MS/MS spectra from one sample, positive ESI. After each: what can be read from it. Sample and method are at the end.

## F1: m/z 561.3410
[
561.345:64.0 (C32H49O8+ (precursor))
337.165:63.4 (C18H25O6+)
205.159:78.5 (C14H21O+)
189.164:81.5 (C14H21+)
164.083:81.3 (C10H12O2+•)
159.117:56.3 (C12H15+)
133.101:66.3
121.101:100.0
109.101:57.9 (C8H13+)
95.049:59.3 (C6H7O+)
]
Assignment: The ion is C32H49O8+. tR 5.9 min.
Chance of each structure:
Cochlioquinol iii, CCC(C)C(O)C(C)C1=C(CC(C)=O)C(=O)C2=C(OC3(C)CCC4OC(C(C)(C)O)CCC4(C)C3C2O)C1(O)OC as [M+H-H2O]+, p=0.08
CC(=O)OC1CC2C3(C)CCC(OC(=O)CC(=O)O)C(C)(C)C3CCC2(C)C2(C)CCC(C3(C)CCC(=O)O3)C12 as [M+H]+, p=0.03
other, p=0.89

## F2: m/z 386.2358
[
336.199:16.9 (C19H30NO2S+ loss of CH6O2)
308.258:100.0 (C19H34NO2+ loss of CH2O2S)
306.242:8.9 (C19H32NO2+ loss of CH4O2S)
276.232:23.0 (C18H30NO+)
274.216:8.1 (C18H28NO+)
152.144:6.2 (C10H18N+)
107.085:8.9 (C8H11+)
95.086:6.2 (C7H11+)
93.070:9.6 (C7H9+)
81.070:7.9 (C6H9+)
]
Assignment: Ion formula probably C20H36NO4S+. tR 6.0 min.

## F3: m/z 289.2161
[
289.217:100.0 (C19H29O2+ (precursor))
159.117:21.2 (C12H15+)
147.117:28.7
121.101:21.1
119.085:22.0 (C9H11+)
109.101:42.5 (C8H13+)
107.085:23.5 (C8H11+)
95.085:35.8 (C7H11+)
93.070:29.8 (C7H9+)
81.070:28.2 (C6H9+)
]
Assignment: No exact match. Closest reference: Dihydrotestosterone, CC12CCC3C(CCC4CC(=O)CCC43C)C1CCC2O ([M+H]+ 291.2319), shifted by -2.0157 (-H2). 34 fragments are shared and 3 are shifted. Likely C19H28O2, observed as [M+H]+. Most simply two fewer hydrogens (one more ring or double bond), position undetermined. The scaffold is a hypothesis. tR 6.0 min.

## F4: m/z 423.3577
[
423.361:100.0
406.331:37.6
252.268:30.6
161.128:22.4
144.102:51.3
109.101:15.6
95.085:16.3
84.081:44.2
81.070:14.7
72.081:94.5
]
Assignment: No annotation. tR 6.0 min.

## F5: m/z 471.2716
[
299.258:100.0 (C18H35O3+)
155.010:13.3 (C3H8O5P+)
109.101:8.0 (C8H13+)
98.984:6.1 (H4O4P+)
95.085:11.3 (C7H11+)
85.101:7.5 (C6H13+)
81.070:6.3 (C6H9+)
71.086:10.0 (C5H11+)
69.070:4.7 (C5H9+)
57.070:11.1 (C4H9+)
]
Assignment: Lipid LPG 15:0 (C21H43O9P, [M+H]+); chains and positions are not fixed. tR 6.0 min.

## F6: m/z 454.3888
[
401.341:34.2 (C27H45O2+ loss of 2 H2O + NH3)
383.331:100.0 (C27H43O+ loss of H9NO3)
313.273:13.3 (C19H37O3+)
300.261:27.1
255.210:8.1
155.010:15.9
109.101:8.2 (C8H13+)
95.086:11.6 (C7H11+)
81.070:8.6 (C6H9+)
57.070:8.1 (C4H9+)
]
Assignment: 5beta-cholestane-3alpha,7alpha,12alpha,26-tetrol, CC(CO)CCCC(C)C1CCC2C3C(O)CC4CC(O)CCC4(C)C3CC(O)C12C or a close isomer (C27H48O4, [M+NH4]+). Class: Steroids and steroid derivatives. tR 6.0 min.
Chance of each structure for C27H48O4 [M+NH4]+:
5beta-cholestane-3alpha,7alpha,12alpha,26-tetrol, CC(CO)CCCC(C)C1CCC2C3C(O)CC4CC(O)CCC4(C)C3CC(O)C12C, p=0.27
Cholestane-3,7,12,25-tetrol, CC(CCCC(C)(C)O)C1CCC2C3C(O)CC4CC(O)CCC4(C)C3CC(O)C12C, p=0.11
5alpha-Cholestane-3alpha,7alpha,16alpha,26-tetrol, CC(CO)CCCC(C)C1C(O)CC2C3C(O)CC4CC(O)CCC4(C)C3CCC21C, p=0.06
5beta-Cholestane-3alpha,7alpha,12alpha,23-tetrol, CC(C)CC(O)CC(C)C1CCC2C3C(O)CC4CC(O)CCC4(C)C3CC(O)C12C, p=0.05
5beta-cholestane-3alpha,7alpha,12alpha,24-tetrol, CC(C)C(O)CCC(C)C1CCC2C3C(O)CC4CC(O)CCC4(C)C3CC(O)C12C, p=0.05
other, p=0.46

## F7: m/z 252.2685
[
252.268:100.0 (C17H34N+ (precursor))
109.101:8.5 (C8H13+)
96.089:8.6
95.086:26.3 (C7H11+)
83.085:8.5 (C6H11+)
82.073:6.8
81.070:34.7 (C6H9+)
69.070:8.4 (C5H9+)
67.055:35.8 (C5H7+)
56.050:55.2 (C3H6N+)
]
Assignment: The ion is C17H34N+. tR 6.0 min.

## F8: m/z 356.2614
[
356.267:40.7
339.234:51.2
135.117:30.0
121.101:33.7
109.101:35.4 (C8H13+)
107.086:27.4 (C8H11+)
95.086:83.1 (C7H11+)
81.070:100.0 (C6H9+)
69.070:27.7 (C5H9+)
67.055:58.3 (C5H7+)
]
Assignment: Level 4: C20H37NO2S | [M+H]+. tR 6.1 min.

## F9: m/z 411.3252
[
411.325:83.4 (C28H43O2+ (precursor))
201.164:55.1 (C15H21+)
187.148:100.0 (C14H19+)
175.148:42.6 (C13H19+)
163.148:38.0 (C12H19+)
145.101:52.8 (C11H13+)
121.101:39.0
119.085:40.0 (C9H11+)
107.085:43.2 (C8H11+)
95.085:63.6 (C7H11+)
]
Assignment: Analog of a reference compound (CC(=CCCC(C)C1CCC2(C)C3=CCC4C(C)(C)C(=O)CCC4(C)C3CCC12C)C(=O)O); mass difference -44.0262, -C2H4O. 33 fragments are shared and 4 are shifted. Likely C28H42O2, observed as [M+H]+. The scaffold is a hypothesis. tR 6.1 min.

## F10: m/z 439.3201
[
393.315:62.2 (C28H41O+ loss of CH2O2)
352.246:74.9
201.164:100.0 (C15H21+)
187.148:68.4 (C14H19+)
175.148:64.8 (C13H19+)
128.032:67.7
121.101:59.2
119.085:80.2 (C9H11+)
107.085:60.8 (C8H11+)
95.085:76.9 (C7H11+)
]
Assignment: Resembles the [M+H-H2O]+ spectrum of 3-Hydroxy-11-ursen-28,13-olide (CC1CCC23CCC4(C)C5(C)CCC6C(C)(C)C(O)CCC6(C)C5C=CC4(OC2=O)C3C1C, m/z 437.3414); the precursor differs by +O -CH2. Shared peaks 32, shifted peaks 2. That gives C29H43O3+. The formula is firmer than the structure. tR 6.1 min.

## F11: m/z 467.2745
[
326.277:11.8
229.047:10.3 (C6H14O7P+)
173.021:25.9 (C3H10O6P+)
155.010:100.0 (C3H8O5P+)
109.101:8.0 (C8H13+)
98.984:57.2 (H4O4P+)
95.086:13.1 (C7H11+)
83.086:7.2 (C6H11+)
81.070:9.6 (C6H9+)
69.070:5.8 (C5H9+)
]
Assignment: Ion C22H44O8P+, likely [M+H]+ of C22H43O8P; structure open. Class: Glycerophospholipids. tR 6.1 min.

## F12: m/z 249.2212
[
249.221:100.0 (C17H29O+ (precursor))
149.132:46.7 (C11H17+)
135.117:84.8
121.101:55.1
109.101:44.8 (C8H13+)
107.085:45.9 (C8H11+)
95.086:67.3 (C7H11+)
93.070:40.9 (C7H9+)
81.070:66.9 (C6H9+)
67.055:48.5 (C5H7+)
]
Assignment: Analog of FA 18:4; mass difference -27.9949, -CO. 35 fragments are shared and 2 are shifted. Ion C17H29O+, neutral C17H28O. The scaffold is a hypothesis. tR 6.2 min.

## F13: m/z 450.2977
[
450.299:34.9 (C22H45NO6P+ (precursor))
432.287:28.5 (C22H43NO5P+ loss of H2O)
326.269:12.1
296.294:74.9 (C19H38NO+)
278.284:100.0 (C19H36N+)
155.010:16.9 (C3H8O5P+)
95.085:19.7 (C7H11+)
88.039:14.2
84.081:9.9 (C5H10N+)
81.070:11.6 (C6H9+)
]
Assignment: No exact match. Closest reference: LPE O-18:2 ([M+H]+ 464.3136), shifted by -14.0157 (-CH2). (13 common, 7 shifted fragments) Ion C22H45NO6P+, neutral C22H44NO6P. Probably one CH2 fewer (demethylated form or lower homolog); the site is not known. The formula is firmer than the structure. tR 6.2 min.

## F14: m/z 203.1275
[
203.127:26.4 (C10H19O4+ (precursor))
147.117:33.1
135.080:26.9 (C9H11O+ loss of CH8O3)
133.101:17.8
125.096:100.0 (C8H13O+ loss of C2H6O3)
107.085:41.0 (C8H11+ loss of C2H8O4)
97.101:82.0 (C7H13+)
95.085:21.8 (C7H11+)
83.086:24.3 (C6H11+)
55.055:20.8 (C4H7+)
]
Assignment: The ion is C10H19O4+. tR 6.3 min.

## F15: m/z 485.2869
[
313.273:100.0 (C19H37O3+)
155.010:14.1 (C3H8O5P+)
109.101:4.4 (C8H13+)
98.984:7.0
95.085:8.1
85.101:8.3
83.086:4.8
81.070:5.2
71.086:11.9
57.070:13.6
]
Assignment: Tentative: LPG 16:0 (C22H45O9P, [M+H]+). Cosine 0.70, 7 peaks. tR 6.3 min.

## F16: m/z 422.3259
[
422.327:64.4 (C25H44NO4+ (precursor))
144.102:5.3 (C7H14NO2+)
135.117:5.4
109.101:6.2 (C8H13+)
95.085:13.6 (C7H11+)
85.028:100.0 (C4H5O2+)
81.070:18.1 (C6H9+)
69.070:6.0 (C5H9+)
67.055:11.2 (C5H7+)
60.081:21.4 (C3H10N+)
]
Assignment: The ion is C25H44NO4+. Class: Fatty Acyls. tR 6.3 min.

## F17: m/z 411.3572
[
411.358:30.4 (C24H47N2O3+ (precursor))
348.326:5.1 (C23H42NO+ loss of CH5NO2)
147.113:12.6
130.086:21.1 (C6H12NO2+)
129.102:23.6 (C6H13N2O+)
84.081:100.0 (C5H10N+)
]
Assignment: Ion C24H47N2O3+, likely [M+H]+ of C24H46N2O3; structure open. tR 6.4 min.

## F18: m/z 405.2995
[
373.274:27.8 (C24H37O3+ loss of CH4O)
369.279:17.0 (C25H37O2+ loss of 2 H2O)
355.263:58.5 (C24H35O2+ loss of CH6O2)
337.251:26.5 (C24H33O+ loss of CH8O3)
309.258:100.0 (C23H33+ loss of C2H8O4)
215.180:18.5 (C16H23+)
199.148:13.8 (C15H19+)
149.133:15.5 (C11H17+)
145.101:37.2 (C11H13+)
81.070:12.8 (C6H9+)
]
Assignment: C25H40O4, seen as [M+H]+. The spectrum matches methyl (3alpha)-3-hydroxy-12-oxocholan-24-oate, COC(=O)CCC(C)C1CCC2C3CCC4CC(O)CCC4(C)C3CC(=O)C12C (MSI level 2). Compound class: Lipids and lipid-like molecules / Steroids and steroid derivatives. tR 6.5 min.

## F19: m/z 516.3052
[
459.248:100.0 (C21H41NaO7P+ loss of C3H7N)
441.236:27.6 (C21H39NaO6P+ loss of C3H9NO)
339.290:21.0 (C21H39O3+)
195.003:9.3 (C3H9NaO6P+)
120.966:13.3
83.086:4.1 (C6H11+)
]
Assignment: Lipid LPE 19:1 (C24H48NO7P, [M+Na]+); chains and positions are not fixed. tR 6.5 min.

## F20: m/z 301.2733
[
111.117:5.7 (C8H15+)
97.101:14.3 (C7H13+)
85.101:4.8 (C6H13+)
83.085:17.2 (C6H11+)
75.044:100.0 (C3H7O2+)
71.086:9.9 (C5H11+)
69.070:23.1 (C5H9+)
57.070:12.9 (C4H9+)
57.034:68.5 (C3H5O+)
55.055:6.3 (C4H7+)
]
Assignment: Ion C18H37O3+, likely [M+H]+ of C18H36O3; structure open. tR 6.5 min.

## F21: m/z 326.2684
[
326.268:85.1 (C19H36NO3+ (precursor))
308.258:60.5 (C19H34NO2+ loss of H2O)
277.216:72.2
109.101:52.3 (C8H13+)
99.080:49.6 (C6H11O+)
95.085:69.1 (C7H11+)
93.070:77.5 (C7H9+)
81.070:100.0 (C6H9+)
71.086:57.4 (C5H11+)
67.055:82.6 (C5H7+)
]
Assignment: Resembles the [M+H]+ spectrum of FA 18:2;O (m/z 297.2424); the precursor differs by +CH3N. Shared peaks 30, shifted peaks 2. Likely C19H35NO3, observed as [M+H]+. The formula is firmer than the structure. tR 6.6 min.

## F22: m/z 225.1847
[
193.158:46.9 (C13H21O+ loss of CH4O)
193.122:43.9
175.148:100.0 (C13H19+ loss of CH6O2)
147.117:33.9
119.085:33.1 (C9H11+)
109.101:35.3 (C8H13+)
95.085:54.3 (C7H11+)
83.086:60.2 (C6H11+)
81.070:40.8 (C6H9+)
81.034:63.6 (C5H5O+)
]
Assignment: The ion is C14H25O2+. tR 6.6 min.

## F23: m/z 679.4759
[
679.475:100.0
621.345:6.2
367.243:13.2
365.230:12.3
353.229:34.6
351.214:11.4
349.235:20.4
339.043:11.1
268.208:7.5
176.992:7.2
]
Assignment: No confident match or formula. tR 6.6 min.

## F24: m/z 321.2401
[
321.239:100.0 (C18H34NaO3+ (precursor))
151.147:4.4 (C11H19+)
135.116:4.5
109.101:8.0 (C8H13+)
105.069:3.9 (C8H9+)
95.085:18.3 (C7H11+)
93.069:4.1 (C7H9+)
81.070:13.9 (C6H9+)
69.070:4.2 (C5H9+)
67.054:6.9 (C5H7+)
]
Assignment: The ion is C18H34NaO3+. This ion alone may not settle the call. tR 6.7 min.

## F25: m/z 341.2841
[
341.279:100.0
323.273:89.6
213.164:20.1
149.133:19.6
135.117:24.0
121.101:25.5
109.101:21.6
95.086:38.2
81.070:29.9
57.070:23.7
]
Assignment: Not annotated. tR 6.7 min.

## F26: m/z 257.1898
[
257.190:100.0 (C18H25O+ (precursor))
239.179:36.0 (C18H23+ loss of H2O)
173.132:16.6 (C13H17+ loss of C5H8O)
171.117:11.9 (C13H15+ loss of C5H10O)
159.117:11.0 (C12H15+ loss of C6H10O)
157.101:15.1 (C12H13+)
145.101:16.1 (C11H13+)
131.085:24.2 (C10H11+)
121.101:10.4
117.070:17.4 (C9H9+)
]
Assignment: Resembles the [M+H-H2O]+ spectrum of Dehydroepiandrosterone (CC12CCC3C(CC=C4CC(O)CCC43C)C1CCC2=O, m/z 271.2056); the precursor differs by -CH2. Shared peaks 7, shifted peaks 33. Ion formula C18H25O+. The scaffold is a hypothesis. tR 6.7 min.

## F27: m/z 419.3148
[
373.273:32.1 (C24H37O3+ loss of C2H6O)
355.263:64.6 (C24H35O2+ loss of C2H8O2)
337.252:25.3 (C24H33O+ loss of C2H10O3)
309.257:100.0 (C23H33+)
155.010:30.2
149.133:21.6 (C11H17+)
145.101:49.4 (C11H13+)
109.101:17.2 (C8H13+)
95.085:14.9 (C7H11+)
81.070:18.7 (C6H9+)
]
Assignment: Ion C26H43O4+, likely [M+H]+ of C26H42O4; structure open. Class: Steroids and steroid derivatives. tR 6.8 min.
Chance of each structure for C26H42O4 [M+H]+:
CCOC(=O)CCC(C)C1CCC2C3CCC4CC(O)CCC4(C)C3CC(=O)C12C (in silico), p=0.12
COC(=O)CCC(C)C1CCC2C3CCC4CC(OC)CCC4(C)C3CC(=O)C12C, p=0.04
other, p=0.84

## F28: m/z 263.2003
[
263.200:100.0 (C17H27O2+ (precursor))
149.132:69.4 (C11H17+)
135.117:45.1
121.101:47.6
109.101:39.0 (C8H13+)
107.085:48.6 (C8H11+)
95.085:54.8 (C7H11+)
93.070:43.8 (C7H9+)
81.070:52.6 (C6H9+)
67.055:27.8 (C5H7+)
]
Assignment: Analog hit: 4-hydroxy-6-[2-(2-methyl-1,2,4a,5,6,7,8,8a-octahydronaphthalen-1-yl)ethyl]oxan-2-one | CC1C=CC2CCCCC2C1CCC1CC(O)CC(=O)O1 | [M+H-H2O]+ | delta -12.0000 | -C. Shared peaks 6, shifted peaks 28. That gives C17H27O2+. The scaffold is a hypothesis. tR 6.8 min.

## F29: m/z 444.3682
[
444.368:57.8 (C25H50NO5+ (precursor))
145.049:7.6 (C6H9O4+)
85.028:100.0 (C4H5O2+)
60.081:12.3 (C3H10N+)
]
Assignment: acylcarnitine; CAR 18:0;O; C25H49NO5; [M+H]+. tR 6.8 min.

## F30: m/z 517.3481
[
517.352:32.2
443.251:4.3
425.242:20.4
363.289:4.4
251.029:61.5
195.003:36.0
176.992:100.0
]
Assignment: Unassigned. tR 6.8 min.

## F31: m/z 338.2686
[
338.269:100.0 (C20H36NO3+ (precursor))
296.258:42.1 (C18H34NO2+ loss of C2H2O)
278.248:18.0 (C18H32NO+ loss of C2H4O2)
166.159:27.6 (C11H20N+)
154.122:12.0 (C9H16NO+)
109.101:16.4 (C8H13+)
95.085:35.6 (C7H11+)
81.070:36.8 (C6H9+)
67.055:28.9 (C5H7+)
60.045:18.3 (C2H6NO+)
]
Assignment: The ion is C20H36NO3+. tR 6.9 min.

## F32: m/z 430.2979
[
366.300:91.7 (C22H40NO3+ loss of CH4OS)
320.294:11.5 (C21H38NO+)
166.053:100.0 (C5H12NO3S+)
149.027:14.7 (C5H9O3S+)
102.055:7.2 (C4H8NO2+)
75.026:28.9 (C3H7S+)
74.024:44.7 (C2H4NO2+)
56.050:37.2 (C3H6N+)
]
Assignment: Ion C23H44NO4S+, likely [M+H]+ of C23H43NO4S; structure open. Class: Carboxylic acids and derivatives. tR 7.0 min.

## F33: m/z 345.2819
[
345.282:22.0 (C20H41O2S+ (precursor))
327.271:22.7 (C20H39OS+ loss of H2O)
111.117:45.4 (C8H15+)
109.101:25.7 (C8H13+)
97.101:100.0 (C7H13+)
95.085:41.3 (C7H11+)
83.086:65.9 (C6H11+)
81.070:35.9 (C6H9+)
69.070:56.0 (C5H9+)
55.055:23.8 (C4H7+)
]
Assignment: Formula only (level 4): C20H40O2S, [M+H]+. tR 7.1 min.

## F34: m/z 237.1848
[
237.185:17.7 (C15H25O2+ (precursor))
205.159:25.2 (C14H21O+ loss of CH4O)
187.148:45.7 (C14H19+ loss of CH6O2)
163.148:21.5 (C12H19+ loss of C3H6O2)
121.101:35.1
109.101:40.8 (C8H13+)
107.085:21.6 (C8H11+)
95.085:100.0 (C7H11+)
81.070:82.4 (C6H9+)
67.055:36.6 (C5H7+)
]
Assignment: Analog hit: FA 18:3 methyl ester | [M+H]+ | delta -56.0626 | -C4H8. (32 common, 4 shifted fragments) Formula C15H24O2, [M+H]+. Probably C4H8 fewer (shorter chain); the site is not known. The link is tentative. tR 7.1 min.

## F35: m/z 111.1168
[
88.004:4.1
69.070:100.0 (C5H9+ loss of C3H6)
55.055:30.2 (C4H7+ loss of C4H8)
]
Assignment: The ion is C8H15+. tR 7.2 min.

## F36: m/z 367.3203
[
367.320:100.0 (C23H43O3+ (precursor))
109.101:16.1 (C8H13+)
97.101:23.4 (C7H13+)
95.085:32.0 (C7H11+)
83.086:34.8 (C6H11+)
81.070:29.2 (C6H9+)
69.070:37.9 (C5H9+)
67.055:18.4 (C5H7+)
57.070:15.1 (C4H9+)
55.055:20.1 (C4H7+)
]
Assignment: The ion is C23H43O3+. Class: Glycerolipids. tR 7.2 min.

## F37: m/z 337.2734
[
337.275:41.4 (C21H37O3+ (precursor))
305.247:100.0 (C20H33O2+ loss of CH4O)
121.101:40.5
109.101:30.5 (C8H13+)
107.085:35.7 (C8H11+)
95.086:51.6 (C7H11+)
93.070:41.1 (C7H9+)
81.070:50.3 (C6H9+)
69.070:30.7 (C5H9+)
67.055:32.7 (C5H7+)
]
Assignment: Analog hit: FA 18:1;O methyl ester | [M+H-H2O]+ | delta +42.0106 | +C2H2O. 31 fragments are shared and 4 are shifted. That gives C21H37O3+. Most simply an acetyl group added, position undetermined. The scaffold is a hypothesis. tR 7.3 min.

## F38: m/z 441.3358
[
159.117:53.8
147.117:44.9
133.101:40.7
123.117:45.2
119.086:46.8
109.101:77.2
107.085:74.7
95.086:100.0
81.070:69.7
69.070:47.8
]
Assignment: No confident match or formula. tR 7.3 min.

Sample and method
Source given for the study: environmental samples
Mass spectrometer: Q Exactive
Method: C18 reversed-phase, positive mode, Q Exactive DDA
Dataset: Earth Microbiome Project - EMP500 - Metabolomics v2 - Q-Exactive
